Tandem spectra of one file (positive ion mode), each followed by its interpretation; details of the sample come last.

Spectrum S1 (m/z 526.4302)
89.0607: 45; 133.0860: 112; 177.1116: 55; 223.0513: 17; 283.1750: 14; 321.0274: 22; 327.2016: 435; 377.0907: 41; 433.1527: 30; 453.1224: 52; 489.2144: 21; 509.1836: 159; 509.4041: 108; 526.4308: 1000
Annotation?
C27H60NO8+; most likely C27H56O8 as [M+NH4]+. No structure assigned. Class: Organooxygen compounds. Estimated probability 0.91. RT = 127 s.
Annotated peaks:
- 526.4308 C27H60NO8+ precursor
- 509.4041 C27H57O8+ (loss of NH3)
- 327.2016 C14H31O8+ (loss of C13H29N)

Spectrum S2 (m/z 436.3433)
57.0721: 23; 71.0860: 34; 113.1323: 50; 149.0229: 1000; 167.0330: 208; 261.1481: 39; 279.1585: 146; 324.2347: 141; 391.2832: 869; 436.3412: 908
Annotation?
C26H46NO4+; most likely C26H42O4 as [M+NH4]+. No structure assigned. Class: Benzene and substituted derivatives. Estimated probability 0.94. RT = 214 s.
Annotated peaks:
- 436.3412 C26H46NO4+ precursor
- 391.2832 C24H39O4+ (loss of C2H7N)
- 279.1585 C16H23O4+ (loss of C10H23N)
- 167.0330 C8H7O4+
- 149.0229 C8H5O3+
- 113.1323 C8H17+

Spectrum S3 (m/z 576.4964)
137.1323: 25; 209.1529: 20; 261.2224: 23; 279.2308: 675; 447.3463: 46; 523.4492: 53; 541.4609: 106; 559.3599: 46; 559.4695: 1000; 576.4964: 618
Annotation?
Ion formula C36H66NO4+; adduct and structure open. Estimated probability 1.00. RT = 240 s.
Annotated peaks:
- 576.4964 C36H66NO4+ precursor
- 559.4695 C36H63O4+ (loss of NH3)
- 541.4609 C36H61O3+ (loss of H2O + NH3)
- 523.4492 C36H59O2+ (loss of 2 H2O + NH3)
- 447.3463 C28H47O4+ (loss of C8H19N)
- 279.2308 C18H31O2+

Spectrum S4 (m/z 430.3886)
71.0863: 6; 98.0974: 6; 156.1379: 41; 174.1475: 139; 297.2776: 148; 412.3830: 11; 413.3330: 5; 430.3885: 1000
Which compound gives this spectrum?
C25H52NO4+; most likely C25H51NO4 as [M+H]+. No structure assigned. Class: Fatty Acyls. Estimated probability 0.98. RT = 262 s.
Structure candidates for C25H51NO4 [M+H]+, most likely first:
- 0.17 CCCCCCCCCCCCCCCC(=O)OC(C)CN(CC(C)O)CC(C)O (in silico)
- 0.83 something else
Annotated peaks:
- 430.3885 C25H52NO4+ precursor
- 297.2776 C19H37O2+ (loss of C6H15NO2)
- 156.1379 C9H18NO+
- 98.0974 C6H12N+

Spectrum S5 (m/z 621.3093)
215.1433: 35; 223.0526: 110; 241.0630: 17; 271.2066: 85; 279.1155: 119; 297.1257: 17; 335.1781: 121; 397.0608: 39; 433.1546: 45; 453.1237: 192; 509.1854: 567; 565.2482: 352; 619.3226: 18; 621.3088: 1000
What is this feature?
C33H51O7P2+; most likely C33H50O7P2 as [M+H]+. No structure assigned. Class: Benzene and substituted derivatives. Estimated probability 0.95. RT = 283 s.
Structure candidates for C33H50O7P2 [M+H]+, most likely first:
- 0.30 CC(C)(C)c1ccc(OP2OCC3(CO2)COP(=O)(Oc2ccc(C(C)(C)C)cc2C(C)(C)C)OC3)c(C(C)(C)C)c1
- 0.04 CC(C)(C)c1ccc(OP2(=O)OCC3(CO2)COP(=O)(c2ccc(C(C)(C)C)cc2C(C)(C)C)OC3)c(C(C)(C)C)c1 (in silico)
- 0.66 something else
Annotated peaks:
- 621.3088 C33H51O7P2+ precursor
- 565.2482 C29H43O7P2+ (loss of C4H8)
- 509.1854 C25H35O7P2+ (loss of C8H16)
- 453.1237 C21H27O7P2+ (loss of C12H24)
- 433.1546 C19H31O7P2+ (loss of C14H20)
- 397.0608 C17H19O7P2+
- 271.2066 C19H27O+
- 223.0526 C11H12O3P+
- 215.1433 C15H19O+

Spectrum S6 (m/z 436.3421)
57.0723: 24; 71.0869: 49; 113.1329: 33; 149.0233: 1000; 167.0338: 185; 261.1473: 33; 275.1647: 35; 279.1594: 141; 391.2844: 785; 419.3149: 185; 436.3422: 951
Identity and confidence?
C26H46NO4+; most likely C26H42O4 as [M+NH4]+. No structure assigned. Class: Benzene and substituted derivatives. Estimated probability 0.94. RT = 297 s.
Annotated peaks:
- 436.3422 C26H46NO4+ precursor
- 419.3149 C26H43O4+ (loss of NH3)
- 391.2844 C24H39O4+ (loss of C2H7N)
- 279.1594 C16H23O4+ (loss of C10H23N)
- 167.0338 C8H7O4+
- 149.0233 C8H5O3+

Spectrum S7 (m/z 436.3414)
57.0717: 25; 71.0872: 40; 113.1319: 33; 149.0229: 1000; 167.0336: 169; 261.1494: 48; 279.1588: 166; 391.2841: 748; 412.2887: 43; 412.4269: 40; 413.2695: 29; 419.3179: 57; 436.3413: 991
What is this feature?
C26H46NO4+; most likely C26H42O4 as [M+NH4]+. No structure assigned. Estimated probability 0.94. RT = 306 s.
Annotated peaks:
- 436.3413 C26H46NO4+ precursor
- 419.3179 C26H43O4+ (loss of NH3)
- 391.2841 C24H39O4+ (loss of C2H7N)
- 279.1588 C16H23O4+ (loss of C10H23N)
- 167.0336 C8H7O4+
- 149.0229 C8H5O3+

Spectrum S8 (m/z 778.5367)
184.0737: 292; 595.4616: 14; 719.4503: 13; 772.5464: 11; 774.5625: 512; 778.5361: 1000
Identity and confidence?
Lipid: PC 36:6 (C44H76NO8P, [M+H]+). RT = 335 s.
Annotated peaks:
- 778.5361 C44H77NO8P+ precursor
- 184.0737 C5H15NO4P+

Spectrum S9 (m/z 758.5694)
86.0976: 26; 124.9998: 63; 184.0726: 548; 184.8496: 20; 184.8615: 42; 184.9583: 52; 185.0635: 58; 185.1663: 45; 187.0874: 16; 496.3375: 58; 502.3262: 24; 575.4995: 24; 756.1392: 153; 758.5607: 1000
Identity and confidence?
phosphatidylcholine; PC 34:2; C42H80NO8P; [M+H]+. RT = 375 s.
Annotated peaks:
- 496.3375 C24H51NO7P+
- 184.0726 C5H15NO4P+
- 124.9998 C2H6O4P+

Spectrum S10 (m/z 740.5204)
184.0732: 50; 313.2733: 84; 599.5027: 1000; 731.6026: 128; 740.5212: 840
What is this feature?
Ion formula C41H75NO8P+; adduct and structure open. Class: Glycerophospholipids. Estimated probability 0.99. RT = 387 s.
Annotated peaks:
- 740.5212 C41H75NO8P+ precursor
- 599.5027 C39H67O4+ (loss of C2H8NO4P)
- 313.2733 C19H37O3+
- 184.0732 C5H15NO4P+

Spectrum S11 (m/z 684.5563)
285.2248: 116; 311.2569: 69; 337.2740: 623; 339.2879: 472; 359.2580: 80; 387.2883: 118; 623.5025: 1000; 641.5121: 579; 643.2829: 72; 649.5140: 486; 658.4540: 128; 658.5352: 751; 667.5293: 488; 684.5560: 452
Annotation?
[M+NH4]+ of DG 40:7, C43H70O5 (rule-based lipid annotation). RT = 443 s.
Annotated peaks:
- 684.5560 C43H74NO5+ precursor
- 667.5293 C43H71O5+ (loss of NH3)
- 641.5121 C41H69O5+ (loss of C2H5N)
- 623.5025 C41H67O4+ (loss of C2H7NO)
- 387.2883 C25H39O3+
- 359.2580 C23H35O3+
- 339.2879 C21H39O3+
- 337.2740 C21H37O3+
- 311.2569 C19H35O3+

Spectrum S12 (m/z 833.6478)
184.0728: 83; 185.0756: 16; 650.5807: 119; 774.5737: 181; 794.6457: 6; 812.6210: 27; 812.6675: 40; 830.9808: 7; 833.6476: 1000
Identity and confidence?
Lipid SM 42:3;O2 (C47H91N2O6P, [M+Na]+); chains and positions are not fixed. Estimated probability 0.92. RT = 445 s.
Annotated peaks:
- 833.6476 C47H91N2NaO6P+ precursor
- 774.5737 C44H82NNaO6P+ (loss of C3H9N)

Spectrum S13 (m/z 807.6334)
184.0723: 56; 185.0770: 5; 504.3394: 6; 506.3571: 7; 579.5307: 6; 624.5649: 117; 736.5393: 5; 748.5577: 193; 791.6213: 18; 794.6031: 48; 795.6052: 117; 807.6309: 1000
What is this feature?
Lipid SM 40:2;O2 (C45H89N2O6P, [M+Na]+); chains and positions are not fixed. Estimated probability 0.94. RT = 446 s.
Annotated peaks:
- 807.6309 C45H89N2NaO6P+ precursor
- 748.5577 C42H80NNaO6P+ (loss of C3H9N)

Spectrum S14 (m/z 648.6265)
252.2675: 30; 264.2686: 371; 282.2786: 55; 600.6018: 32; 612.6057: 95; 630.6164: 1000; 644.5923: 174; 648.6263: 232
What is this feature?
ceramide; Cer 18:1;O2/24:1; C42H81NO3; [M+H]+. Double-bond positions are not determined. RT = 512 s.
Annotated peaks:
- 648.6263 C42H82NO3+ precursor
- 630.6164 C42H80NO2+ (loss of H2O)
- 612.6057 C42H78NO+ (loss of 2 H2O)
- 282.2786 C18H36NO+
- 264.2686 C18H34N+

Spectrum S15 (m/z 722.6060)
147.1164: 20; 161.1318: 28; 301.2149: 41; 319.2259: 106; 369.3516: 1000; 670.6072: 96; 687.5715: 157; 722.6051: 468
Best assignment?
Lipid CE 20:4;O2 (C47H76O4, [M+NH4]+); chains and positions are not fixed. Estimated probability 0.93. RT = 515 s.
Annotated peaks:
- 722.6051 C47H80NO4+ precursor
- 687.5715 C47H75O3+ (loss of H2O + NH3)
- 369.3516 C27H45+
- 319.2259 C20H31O3+
- 301.2149 C20H29O2+

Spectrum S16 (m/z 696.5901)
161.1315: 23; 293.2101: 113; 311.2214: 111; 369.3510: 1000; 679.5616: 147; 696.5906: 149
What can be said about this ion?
C45H78NO4+; most likely C45H74O4 as [M+NH4]+. No structure assigned. Estimated probability 0.99. RT = 527 s.
Annotated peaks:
- 696.5906 C45H78NO4+ precursor
- 369.3510 C27H45+
- 311.2214 C18H31O4+
- 293.2101 C18H29O3+

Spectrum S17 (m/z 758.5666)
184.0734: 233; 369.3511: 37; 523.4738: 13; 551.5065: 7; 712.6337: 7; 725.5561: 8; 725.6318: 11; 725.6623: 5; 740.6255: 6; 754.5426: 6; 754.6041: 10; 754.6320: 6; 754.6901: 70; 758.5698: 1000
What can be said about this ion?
phosphatidylcholine; PC 34:2; C42H80NO8P; [M+H]+. Only the total of carbons and double bonds is known. RT = 551 s.
Annotated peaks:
- 758.5698 C42H81NO8P+ precursor
- 523.4738 C33H63O4+
- 369.3511 C27H45+
- 184.0734 C5H15NO4P+

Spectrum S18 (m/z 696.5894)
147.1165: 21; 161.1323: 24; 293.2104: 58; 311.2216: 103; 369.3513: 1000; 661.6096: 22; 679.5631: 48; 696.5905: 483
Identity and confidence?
C45H78NO4+; most likely C45H74O4 as [M+NH4]+. No structure assigned. Estimated probability 0.99. RT = 561 s.
Annotated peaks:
- 696.5905 C45H78NO4+ precursor
- 679.5631 C45H75O4+ (loss of NH3)
- 369.3513 C27H45+
- 311.2216 C18H31O4+
- 293.2104 C18H29O3+

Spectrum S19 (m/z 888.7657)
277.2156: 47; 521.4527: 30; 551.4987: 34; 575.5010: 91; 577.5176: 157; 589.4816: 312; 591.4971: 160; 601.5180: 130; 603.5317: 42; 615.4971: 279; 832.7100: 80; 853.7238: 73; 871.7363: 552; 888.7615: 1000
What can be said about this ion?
C55H102NO7+; most likely C55H98O7 as [M+NH4]+. No structure assigned. Class: Glycerolipids. Estimated probability 0.99. RT = 566 s.
Annotated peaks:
- 888.7615 C55H102NO7+ precursor
- 871.7363 C55H99O7+ (loss of NH3)
- 853.7238 C55H97O6+ (loss of H2O + NH3)
- 615.4971 C39H67O5+
- 603.5317 C39H71O4+
- 601.5180 C39H69O4+
- 591.4971 C37H67O5+
- 589.4816 C37H65O5+
- 577.5176 C37H69O4+
- 575.5010 C37H67O4+
- 277.2156 C18H29O2+

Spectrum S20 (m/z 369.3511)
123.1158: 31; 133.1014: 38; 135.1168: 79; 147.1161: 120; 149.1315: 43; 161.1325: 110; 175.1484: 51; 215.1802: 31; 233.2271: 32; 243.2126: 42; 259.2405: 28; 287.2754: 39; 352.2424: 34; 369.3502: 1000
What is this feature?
Ion formula C27H45+; adduct and structure open. Class: Steroids and steroid derivatives. Estimated probability 1.00. RT = 629 s.
Annotated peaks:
- 369.3502 C27H45+ precursor
- 287.2754 C21H35+ (loss of C6H10)
- 233.2271 C17H29+ (loss of C10H16)
- 215.1802 C16H23+ (loss of C11H22)
- 175.1484 C13H19+ (loss of C14H26)
- 161.1325 C12H17+
- 147.1161 C11H15+
- 135.1168 C10H15+
- 133.1014 C10H13+

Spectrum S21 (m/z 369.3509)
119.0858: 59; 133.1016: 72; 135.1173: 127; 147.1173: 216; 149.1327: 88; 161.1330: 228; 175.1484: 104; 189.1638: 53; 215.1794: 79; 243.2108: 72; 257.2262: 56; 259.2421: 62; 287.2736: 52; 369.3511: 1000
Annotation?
Ion formula C27H45+; adduct and structure open. Class: Steroids and steroid derivatives. Estimated probability 1.00. RT = 644 s.
Annotated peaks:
- 369.3511 C27H45+ precursor
- 287.2736 C21H35+ (loss of C6H10)
- 259.2421 C19H31+ (loss of C8H14)
- 257.2262 C19H29+ (loss of C8H16)
- 243.2108 C18H27+ (loss of C9H18)
- 215.1794 C16H23+ (loss of C11H22)
- 189.1638 C14H21+ (loss of C13H24)
- 175.1484 C13H19+ (loss of C14H26)
- 161.1330 C12H17+
- 149.1327 C11H17+
- 147.1173 C11H15+
- 135.1173 C10H15+
- 133.1016 C10H13+
- 119.0858 C9H11+

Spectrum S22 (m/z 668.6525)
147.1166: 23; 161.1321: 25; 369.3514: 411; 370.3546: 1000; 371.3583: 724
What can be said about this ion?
Unassigned. RT = 645 s

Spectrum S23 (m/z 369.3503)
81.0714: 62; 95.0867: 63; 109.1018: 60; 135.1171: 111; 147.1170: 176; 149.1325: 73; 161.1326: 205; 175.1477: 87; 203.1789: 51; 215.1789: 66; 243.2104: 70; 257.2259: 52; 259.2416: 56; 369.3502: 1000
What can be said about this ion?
Ion formula C27H45+; adduct and structure open. Estimated probability 1.00. RT = 662 s.
Annotated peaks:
- 369.3502 C27H45+ precursor
- 259.2416 C19H31+ (loss of C8H14)
- 257.2259 C19H29+ (loss of C8H16)
- 243.2104 C18H27+ (loss of C9H18)
- 215.1789 C16H23+ (loss of C11H22)
- 203.1789 C15H23+ (loss of C12H22)
- 175.1477 C13H19+ (loss of C14H26)
- 161.1326 C12H17+
- 149.1325 C11H17+
- 147.1170 C11H15+
- 135.1171 C10H15+
- 109.1018 C8H13+

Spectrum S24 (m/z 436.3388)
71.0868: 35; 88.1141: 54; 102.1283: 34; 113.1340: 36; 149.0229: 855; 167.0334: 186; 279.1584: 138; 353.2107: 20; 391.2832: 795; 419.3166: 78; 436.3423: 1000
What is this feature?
C26H46NO4+; most likely C26H42O4 as [M+NH4]+. No structure assigned. Estimated probability 0.94. RT = 707 s.
Annotated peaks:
- 436.3423 C26H46NO4+ precursor
- 419.3166 C26H43O4+ (loss of NH3)
- 391.2832 C24H39O4+ (loss of C2H7N)
- 279.1584 C16H23O4+ (loss of C10H23N)
- 167.0334 C8H7O4+
- 149.0229 C8H5O3+

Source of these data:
Sample: run type: pooled QC
Study: Metabolomics Workbench ST000670 - GNPS - Exposure to high fat diets and bisphenol
Repository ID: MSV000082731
